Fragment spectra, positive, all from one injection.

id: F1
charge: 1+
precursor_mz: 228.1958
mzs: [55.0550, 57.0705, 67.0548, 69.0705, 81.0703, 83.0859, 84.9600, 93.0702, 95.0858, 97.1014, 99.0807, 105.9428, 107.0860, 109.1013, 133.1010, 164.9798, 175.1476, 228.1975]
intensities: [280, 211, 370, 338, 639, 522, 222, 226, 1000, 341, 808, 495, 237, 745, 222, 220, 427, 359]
label: ["C4H7+ loss of C9H19NO2", "C4H9+ loss of C9H17NO2", "C5H7+ loss of C8H19NO2", "C5H9+ loss of C8H17NO2", "C6H9+ loss of C7H17NO2", "C6H11+ loss of C7H15NO2", null, "C7H9+ loss of C6H17NO2", "C7H11+ loss of C6H15NO2", "C7H13+ loss of C6H13NO2", "C6H11O+ loss of C7H15NO", null, "C8H11+ loss of C5H15NO2", "C8H13+ loss of C5H13NO2", "C10H13+ loss of C3H13NO2", null, "C13H19+ loss of 2 H2O + NH3", "C13H26NO2+ precursor"]
Result: Likely formula C13H22O2 ([M+NH4]+, ion C13H26NO2+). Elutes at 33.2 min.

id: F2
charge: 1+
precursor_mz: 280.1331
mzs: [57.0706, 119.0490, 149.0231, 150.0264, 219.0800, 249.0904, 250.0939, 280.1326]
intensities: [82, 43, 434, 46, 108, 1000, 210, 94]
label: ["C4H9+", "C8H7O+ loss of C10H11NO", null, null, "C16H11O+ loss of C2H7NO", "C17H13O2+ loss of CH5N", null, "C18H18NO2+ precursor"]
Result: The ion is C18H18NO2+. Likely class: Aporphines. Elutes at 33.2 min.

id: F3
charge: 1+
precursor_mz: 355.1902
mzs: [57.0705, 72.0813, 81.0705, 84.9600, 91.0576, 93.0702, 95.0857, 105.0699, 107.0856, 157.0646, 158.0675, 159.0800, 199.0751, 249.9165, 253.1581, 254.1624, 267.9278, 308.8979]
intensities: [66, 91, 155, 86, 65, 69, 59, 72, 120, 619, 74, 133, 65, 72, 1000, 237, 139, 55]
label: ["C4H9+", null, "C6H9+", null, null, "C7H9+", "C7H11+", "C8H9+", "C8H11+", "C11H9O+ loss of C11H18O3", null, "C11H11O+ loss of C11H16O3", "C13H11O2+ loss of C9H16O2", null, "C18H21O+ loss of C4H6O3", null, null, null]
Result: Likely formula C22H26O4 ([M+H]+, ion C22H27O4+). Likely class: Steroids and steroid derivatives. Elutes at 33.3 min.
Possible structures for C22H26O4 [M+H]+ (probability): CC(=O)Oc1ccc2c(c1)CCC1C2=CCC2(C)C(OC(C)=O)CCC12 0.22; something else 0.78

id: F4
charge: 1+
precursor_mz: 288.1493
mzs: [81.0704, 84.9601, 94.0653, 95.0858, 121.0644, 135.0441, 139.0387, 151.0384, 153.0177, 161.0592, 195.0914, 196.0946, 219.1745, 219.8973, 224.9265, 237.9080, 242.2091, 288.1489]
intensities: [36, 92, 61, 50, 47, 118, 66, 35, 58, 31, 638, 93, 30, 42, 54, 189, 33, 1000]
label: ["C6H9+", null, "C6H8N+ loss of C13H10N2", "C7H11+ loss of C12H7N3", null, null, null, null, null, null, "C13H11N2+ loss of C6H7N", null, null, null, null, null, null, "C19H18N3+ precursor"]
Result: Likely formula C19H17N3 ([M+H]+, ion C19H18N3+). Elutes at 33.4 min.
Possible structures for C19H17N3 [M+H]+ (probability): C.I. Basic Red 9, N=C1C=CC(=C(c2ccc(N)cc2)c2ccc(N)cc2)C=C1 0.09; Triphenylguanidine, c1ccc(N=C(Nc2ccccc2)Nc2ccccc2)cc1 0.09; N=C1C=CC(=C(c2cccc(N)c2)c2cccc(N)c2)C=C1 0.04; something else 0.78

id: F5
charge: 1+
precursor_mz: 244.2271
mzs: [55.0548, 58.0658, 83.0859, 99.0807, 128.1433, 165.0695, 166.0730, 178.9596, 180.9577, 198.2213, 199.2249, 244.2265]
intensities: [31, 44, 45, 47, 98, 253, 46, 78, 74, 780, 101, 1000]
label: ["C4H7+ loss of C10H23NO2", "C3H8N+ loss of C11H22O2", "C6H11+ loss of C8H19NO2", "C6H11O+ loss of C8H19NO", "C8H18N+ loss of C6H12O2", null, null, null, null, "C13H28N+ loss of CH2O2", null, "C14H30NO2+ precursor"]
Result: Likely formula C14H29NO2 ([M+H]+, ion C14H30NO2+). Elutes at 33.0 min.

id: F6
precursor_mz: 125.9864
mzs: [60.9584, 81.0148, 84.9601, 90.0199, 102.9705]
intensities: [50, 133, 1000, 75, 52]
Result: Unassigned. Elutes at 33.2 min.

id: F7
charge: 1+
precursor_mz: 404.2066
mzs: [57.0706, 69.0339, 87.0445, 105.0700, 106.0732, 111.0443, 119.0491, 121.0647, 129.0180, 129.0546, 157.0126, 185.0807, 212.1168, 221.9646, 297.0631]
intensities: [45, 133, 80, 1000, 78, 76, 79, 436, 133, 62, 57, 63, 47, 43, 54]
label: ["C4H9+", "C4H5O+", "C4H7O2+", "C8H9+", null, "C6H7O2+", "C8H7O+", "C8H9O+", "C5H5O4+", "C6H9O3+", "C6H5O5+", "C9H13O4+", null, null, null]
Result: Likely formula C22H26O6 ([M+NH4]+, ion C22H30NO6+). Elutes at 33.3 min.
Possible structures for C22H26O6 [M+NH4]+ (probability): Cc1ccc(C2OC3COC(c4ccc(C)cc4)OC3C(C(O)CO)O2)cc1 0.47; Cc1ccc(C2OCC(C(O)C(O)C3COC(c4ccc(C)cc4)O3)O2)cc1 0.09; Cc1ccccc1C1OC2COC(c3ccccc3C)OC2C(C(O)CO)O1 0.04; Cc1ccc(C2OCC(C3OC(c4ccc(C)cc4)OC3C(O)CO)O2)cc1 0.03; something else 0.37

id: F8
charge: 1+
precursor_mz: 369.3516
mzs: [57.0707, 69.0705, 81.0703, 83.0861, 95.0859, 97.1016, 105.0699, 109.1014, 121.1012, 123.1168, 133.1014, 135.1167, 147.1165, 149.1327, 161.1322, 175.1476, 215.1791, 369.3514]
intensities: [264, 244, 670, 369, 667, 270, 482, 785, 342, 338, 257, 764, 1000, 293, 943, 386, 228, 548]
label: ["C4H9+", "C5H9+", "C6H9+", "C6H11+", "C7H11+", "C7H13+", "C8H9+", "C8H13+", "C9H13+", "C9H15+", "C10H13+", "C10H15+", "C11H15+", "C11H17+", "C12H17+", "C13H19+ loss of C14H26", "C16H23+ loss of C11H22", "C27H45+ precursor"]
Result: The ion is C27H45+. Likely class: Steroids and steroid derivatives. Elutes at 33.0 min.

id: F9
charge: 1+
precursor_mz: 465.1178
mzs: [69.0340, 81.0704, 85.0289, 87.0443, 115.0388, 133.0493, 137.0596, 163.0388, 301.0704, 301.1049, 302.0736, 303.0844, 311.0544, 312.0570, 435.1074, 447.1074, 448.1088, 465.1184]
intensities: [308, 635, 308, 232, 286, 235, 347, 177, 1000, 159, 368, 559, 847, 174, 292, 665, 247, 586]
label: ["C4H5O+", "C6H9+", "C4H5O2+", "C4H7O2+", "C5H7O3+", "C5H9O4+", "C8H9O2+", "C9H7O3+", "C16H13O6+ loss of C9H8O3", null, null, null, "C17H11O6+ loss of C8H10O3", null, "C24H19O8+ loss of CH2O", "C25H19O8+ loss of H2O", null, "C25H21O9+ precursor"]
Result: Likely formula C25H20O9 ([M+H]+, ion C25H21O9+). Elutes at 33.4 min.

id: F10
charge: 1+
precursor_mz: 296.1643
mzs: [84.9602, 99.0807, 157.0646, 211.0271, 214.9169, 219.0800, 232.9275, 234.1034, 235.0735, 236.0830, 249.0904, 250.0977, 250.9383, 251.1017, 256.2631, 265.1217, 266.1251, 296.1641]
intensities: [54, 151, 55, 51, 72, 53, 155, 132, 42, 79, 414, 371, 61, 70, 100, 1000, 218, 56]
label: [null, "C6H11O+ loss of C13H11NO", "C11H9O+ loss of C8H13NO", null, null, "C16H11O+ loss of C3H11NO", null, "C17H14O+•", null, null, null, null, null, null, null, "C18H17O2+ loss of CH5N", null, "C19H22NO2+ precursor"]
Result: The ion is C19H22NO2+. Elutes at 33.2 min.

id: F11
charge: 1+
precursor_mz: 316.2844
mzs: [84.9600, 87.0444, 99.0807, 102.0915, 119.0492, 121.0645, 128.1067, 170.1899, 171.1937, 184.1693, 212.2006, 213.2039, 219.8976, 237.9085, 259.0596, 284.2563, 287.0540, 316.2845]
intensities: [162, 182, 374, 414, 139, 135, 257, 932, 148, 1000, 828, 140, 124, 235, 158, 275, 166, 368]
label: [null, "C4H7O2+", "C6H11O+", "C5H12NO+", null, "C8H9O+ loss of C10H29NO2", "C7H14NO+ loss of C11H24O2", "C11H24N+ loss of C7H14O3", null, "C11H22NO+ loss of C7H16O2", "C13H26NO+ loss of C5H12O2", null, null, null, null, null, null, "C18H38NO3+ precursor"]
Result: The ion is C18H38NO3+. Elutes at 33.0 min.

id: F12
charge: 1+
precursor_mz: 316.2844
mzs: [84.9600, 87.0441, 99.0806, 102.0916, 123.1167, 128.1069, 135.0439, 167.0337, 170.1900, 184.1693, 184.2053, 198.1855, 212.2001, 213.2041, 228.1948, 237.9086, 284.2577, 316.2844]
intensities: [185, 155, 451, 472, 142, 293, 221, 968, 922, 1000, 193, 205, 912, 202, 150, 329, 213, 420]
label: [null, "C4H7O2+", "C6H11O+", "C5H12NO+", "C9H15+ loss of C9H23NO3", "C7H14NO+ loss of C11H24O2", null, null, "C11H24N+ loss of C7H14O3", "C11H22NO+ loss of C7H16O2", "C12H26N+ loss of C6H12O3", "C12H24NO+ loss of C6H14O2", null, null, null, null, "C17H34NO2+ loss of CH4O", "C18H38NO3+ precursor"]
Result: The ion is C18H38NO3+. Elutes at 33.2 min.

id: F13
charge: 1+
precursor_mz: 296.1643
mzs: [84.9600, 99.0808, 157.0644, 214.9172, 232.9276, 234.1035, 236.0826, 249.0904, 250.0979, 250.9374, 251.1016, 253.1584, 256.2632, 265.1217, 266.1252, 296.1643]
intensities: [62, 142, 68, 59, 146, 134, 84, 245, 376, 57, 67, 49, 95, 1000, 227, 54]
label: [null, "C6H11O+ loss of C13H11NO", "C11H9O+ loss of C8H13NO", null, null, "C17H14O+•", null, null, null, null, null, "C18H21O+ loss of HNCO", null, "C18H17O2+ loss of CH5N", null, "C19H22NO2+ precursor"]
Result: The ion is C19H22NO2+. Elutes at 33.4 min.

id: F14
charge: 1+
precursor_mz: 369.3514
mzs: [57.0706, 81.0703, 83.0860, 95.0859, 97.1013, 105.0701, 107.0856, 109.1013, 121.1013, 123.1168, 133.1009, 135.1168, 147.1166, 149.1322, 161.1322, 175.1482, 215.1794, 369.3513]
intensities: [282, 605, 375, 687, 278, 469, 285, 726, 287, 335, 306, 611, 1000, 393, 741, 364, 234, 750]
label: ["C4H9+", "C6H9+", "C6H11+", "C7H11+", "C7H13+", "C8H9+", "C8H11+", "C8H13+", "C9H13+", "C9H15+", "C10H13+", "C10H15+", "C11H15+", "C11H17+", "C12H17+", "C13H19+ loss of C14H26", "C16H23+ loss of C11H22", "C27H45+ precursor"]
Result: The ion is C27H45+. Likely class: Steroids and steroid derivatives. Elutes at 33.2 min.

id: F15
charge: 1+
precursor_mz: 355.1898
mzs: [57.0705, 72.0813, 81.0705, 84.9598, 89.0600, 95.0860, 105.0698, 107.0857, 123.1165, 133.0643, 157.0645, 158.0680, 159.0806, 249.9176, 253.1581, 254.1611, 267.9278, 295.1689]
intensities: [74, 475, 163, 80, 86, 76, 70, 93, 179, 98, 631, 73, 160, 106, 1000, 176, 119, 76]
label: ["C4H9+", null, "C6H9+", null, null, "C7H11+", "C8H9+", "C8H11+", "C9H15+", "C9H9O+", "C11H9O+ loss of C11H18O3", null, "C11H11O+ loss of C11H16O3", null, "C18H21O+ loss of C4H6O3", null, null, "C20H23O2+ loss of C2H4O2"]
Result: Likely formula C22H26O4 ([M+H]+, ion C22H27O4+). Likely class: Steroids and steroid derivatives. Elutes at 33.1 min.
Possible structures for C22H26O4 [M+H]+ (probability): CC(=O)Oc1ccc2c(c1)CCC1C2=CCC2(C)C(OC(C)=O)CCC12 0.22; something else 0.78

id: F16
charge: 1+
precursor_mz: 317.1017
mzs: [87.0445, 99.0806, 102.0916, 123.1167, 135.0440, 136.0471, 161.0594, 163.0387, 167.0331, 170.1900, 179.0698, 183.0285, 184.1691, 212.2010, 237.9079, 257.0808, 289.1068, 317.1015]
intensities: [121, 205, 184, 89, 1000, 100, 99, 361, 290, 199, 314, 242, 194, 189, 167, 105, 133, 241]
label: ["C4H7O2+", "C6H11O+", null, null, "C8H7O2+ loss of C9H10O4", null, "C10H9O2+ loss of C7H8O4", "C9H7O3+ loss of C8H10O3", "C8H7O4+ loss of C9H10O2", null, "C10H11O3+ loss of C7H6O3", "C8H7O5+ loss of C9H10O", null, null, null, "C15H13O4+ loss of C2H4O2", "C16H17O5+ loss of CO", "C17H17O6+ precursor"]
Result: The ion is C17H17O6+. Elutes at 33.4 min.
Possible structures for C17H16O6 [M+H]+ (probability): violanone, COc1ccc(C2COc3cc(O)ccc3C2=O)c(OC)c1O 0.15; COc1cc(OC)c(C2COc3cc(O)ccc3C2=O)cc1O 0.03; something else 0.82

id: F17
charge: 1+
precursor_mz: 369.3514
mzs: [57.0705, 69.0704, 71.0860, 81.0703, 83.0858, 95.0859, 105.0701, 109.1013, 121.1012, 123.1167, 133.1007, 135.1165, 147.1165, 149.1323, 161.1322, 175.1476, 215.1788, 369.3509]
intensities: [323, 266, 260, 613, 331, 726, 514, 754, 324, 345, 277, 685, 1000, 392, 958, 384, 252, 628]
label: ["C4H9+", "C5H9+", "C5H11+", "C6H9+", "C6H11+", "C7H11+", "C8H9+", "C8H13+", "C9H13+", "C9H15+", "C10H13+", "C10H15+", "C11H15+", "C11H17+", "C12H17+", "C13H19+ loss of C14H26", "C16H23+ loss of C11H22", "C27H45+ precursor"]
Result: The ion is C27H45+. Likely class: Steroids and steroid derivatives. Elutes at 33.4 min.

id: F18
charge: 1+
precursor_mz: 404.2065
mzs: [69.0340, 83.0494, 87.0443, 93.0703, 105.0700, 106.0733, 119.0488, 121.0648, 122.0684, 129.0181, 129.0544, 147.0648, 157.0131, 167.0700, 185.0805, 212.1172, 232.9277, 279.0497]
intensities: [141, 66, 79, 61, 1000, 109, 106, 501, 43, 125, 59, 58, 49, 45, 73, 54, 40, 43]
label: ["C4H5O+", "C5H7O+", "C4H7O2+", "C7H9+", "C8H9+", null, "C8H7O+", "C8H9O+", null, "C5H5O4+", "C6H9O3+", "C6H11O4+", "C6H5O5+", "C9H11O3+", "C9H13O4+", null, null, null]
Result: Likely formula C22H26O6 ([M+NH4]+, ion C22H30NO6+). Elutes at 33.1 min.
Possible structures for C22H26O6 [M+NH4]+ (probability): Cc1ccc(C2OC3COC(c4ccc(C)cc4)OC3C(C(O)CO)O2)cc1 0.47; Cc1ccc(C2OCC(C(O)C(O)C3COC(c4ccc(C)cc4)O3)O2)cc1 0.09; Cc1ccccc1C1OC2COC(c3ccccc3C)OC2C(C(O)CO)O1 0.04; Cc1ccc(C2OCC(C3OC(c4ccc(C)cc4)OC3C(O)CO)O2)cc1 0.03; something else 0.37

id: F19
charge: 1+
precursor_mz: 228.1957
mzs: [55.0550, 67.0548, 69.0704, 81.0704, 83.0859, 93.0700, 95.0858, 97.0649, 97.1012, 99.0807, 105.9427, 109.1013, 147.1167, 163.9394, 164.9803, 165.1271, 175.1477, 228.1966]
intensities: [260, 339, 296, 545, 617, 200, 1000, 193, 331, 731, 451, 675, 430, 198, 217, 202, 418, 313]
label: ["C4H7+ loss of C9H19NO2", "C5H7+ loss of C8H19NO2", "C5H9+ loss of C8H17NO2", "C6H9+ loss of C7H17NO2", "C6H11+ loss of C7H15NO2", "C7H9+ loss of C6H17NO2", "C7H11+ loss of C6H15NO2", "C6H9O+ loss of C7H17NO", "C7H13+ loss of C6H13NO2", "C6H11O+ loss of C7H15NO", null, "C8H13+ loss of C5H13NO2", "C11H15+ loss of C2H11NO2", null, null, "C11H17O+ loss of C2H9NO", "C13H19+ loss of 2 H2O + NH3", "C13H26NO2+ precursor"]
Result: The ion is C13H26NO2+. Elutes at 33.3 min.

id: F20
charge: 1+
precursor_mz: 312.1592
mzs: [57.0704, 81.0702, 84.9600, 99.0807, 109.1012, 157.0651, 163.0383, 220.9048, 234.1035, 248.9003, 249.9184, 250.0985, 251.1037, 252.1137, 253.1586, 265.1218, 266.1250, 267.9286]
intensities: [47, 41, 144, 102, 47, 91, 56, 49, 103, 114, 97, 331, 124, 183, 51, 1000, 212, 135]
label: ["C4H9+", "C6H9+", null, "C6H11O+", "C8H13+", "C11H9O+ loss of C8H13NO2", "C9H7O3+ loss of C10H15N", null, "C17H14O+•", null, null, "C17H14O2+•", null, null, "C18H21O+ loss of CHNO2", "C18H17O2+ loss of CH5NO", null, null]
Result: The ion is C19H22NO3+. Elutes at 33.0 min.

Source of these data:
Source: Nelumbo nucifera
Mass spectrometer: Q Exactive
Study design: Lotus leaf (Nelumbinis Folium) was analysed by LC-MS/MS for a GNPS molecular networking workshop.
Method: Q Exactive
Material: leaf
Data set: Workshop molecular network
